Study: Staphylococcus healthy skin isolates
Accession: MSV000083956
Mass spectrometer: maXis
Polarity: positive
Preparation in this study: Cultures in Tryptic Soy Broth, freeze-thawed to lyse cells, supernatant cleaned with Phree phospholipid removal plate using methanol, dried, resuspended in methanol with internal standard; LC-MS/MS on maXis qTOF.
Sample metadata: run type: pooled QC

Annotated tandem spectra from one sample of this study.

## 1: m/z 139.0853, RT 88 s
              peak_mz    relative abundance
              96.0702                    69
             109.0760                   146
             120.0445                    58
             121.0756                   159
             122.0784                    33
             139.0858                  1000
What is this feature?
Ion C7H11N2O+, likely [M+H]+ of C7H10N2O; structure open.
Candidates for C7H10N2O [M+H]+, with the chance of each: 0.26 3-(1H-imidazol-2-yl)but-3-en-1-ol, C=C(CCO)c1ncc[nH]1; 0.03 5-methyl-2-(oxiran-2-ylmethyl)-1H-imidazole, Cc1cnc(CC2CO2)[nH]1; 0.71 none of these
Peak formulas, by exact mass: 139.0858 precursor; 121.0756 C7H9N2+ (H2O lost); 109.0760 C6H9N2+ (CH2O lost)

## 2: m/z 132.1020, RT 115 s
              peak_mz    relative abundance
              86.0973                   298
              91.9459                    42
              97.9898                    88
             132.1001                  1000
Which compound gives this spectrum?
Ion C6H14NO2+, likely [M+H]+ of C6H13NO2; structure open. Class: Carboxylic acids and derivatives.
Candidates for C6H13NO2 [M+H]+, with the chance of each: 0.30 Isoleucine, CCC(C)C(N)C(=O)O; 0.06 Leucine, CC(C)CC(N)C(=O)O; 0.64 none of these
Peak formulas, by exact mass: 132.1001 precursor; 86.0973 C5H12N+ (CH2O2 lost)

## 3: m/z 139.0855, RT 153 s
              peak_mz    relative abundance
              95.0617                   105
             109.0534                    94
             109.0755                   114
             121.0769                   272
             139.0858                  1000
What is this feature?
Ion C7H11N2O+, likely [M+H]+ of C7H10N2O; structure open.
Candidates for C7H10N2O [M+H]+, with the chance of each: 0.08 3-(2-methyl-1H-imidazol-5-yl)prop-2-en-1-ol, Cc1ncc(C=CCO)[nH]1; 0.05 3-(5-methyl-1H-imidazol-4-yl)prop-2-en-1-ol, Cc1[nH]cnc1C=CCO; 0.04 4-methyl-1-(oxiran-2-ylmethyl)pyrazole, Cc1cnn(CC2CO2)c1; 0.83 none of these
Peak formulas, by exact mass: 139.0858 precursor; 121.0769 C7H9N2+ (H2O lost); 109.0755 C6H9N2+ (CH2O lost); 95.0617 C5H7N2+ (C2H4O lost)

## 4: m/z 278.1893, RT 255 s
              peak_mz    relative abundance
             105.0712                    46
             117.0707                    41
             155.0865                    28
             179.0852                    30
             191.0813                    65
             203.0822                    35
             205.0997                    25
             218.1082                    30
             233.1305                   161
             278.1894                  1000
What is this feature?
Composition C20H24N+; not identified further. Class: Dibenzocycloheptenes.
Peak formulas, by exact mass: 278.1894 precursor; 233.1305 C18H17+ (C2H7N lost); 205.0997 C16H13+ (C4H11N lost); 179.0852 C14H11+ (C6H13N lost); 155.0865 C12H11+ (C8H13N lost); 117.0707 C9H9+ (C11H15N lost); 105.0712 C8H9+ (C12H15N lost)

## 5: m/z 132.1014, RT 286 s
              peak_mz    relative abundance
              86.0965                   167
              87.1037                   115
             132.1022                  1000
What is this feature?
Ion C6H14NO2+, likely [M+H]+ of C6H13NO2; structure open.
Candidates for C6H13NO2 [M+H]+, with the chance of each: 0.30 Leucine, CC(C)CC(N)C(=O)O; 0.07 Isoleucine, CCC(C)C(N)C(=O)O; 0.63 none of these
Peak formulas, by exact mass: 132.1022 precursor; 86.0965 C5H12N+ (CH2O2 lost)

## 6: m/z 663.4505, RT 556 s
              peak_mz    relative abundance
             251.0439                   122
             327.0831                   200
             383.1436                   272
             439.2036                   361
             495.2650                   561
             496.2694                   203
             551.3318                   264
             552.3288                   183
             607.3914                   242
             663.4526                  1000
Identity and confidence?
C42H63O4P, [M+H]+: Tris(2,4-di-tert-butylphenyl)phosphate or an isomer (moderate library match). CC(C)(C)c1ccc(OP(=O)(Oc2ccc(C(C)(C)C)cc2C(C)(C)C)Oc2ccc(C(C)(C)C)cc2C(C)(C)C)c(C(C)(C)C)c1.
Peak formulas, by exact mass: 663.4526 precursor; 607.3914 C38H56O4P+ (C4H8 lost); 551.3318 C34H48O4P+ (C8H16 lost); 495.2650 C30H40O4P+ (C12H24 lost); 439.2036 C26H32O4P+; 383.1436 C22H24O4P+
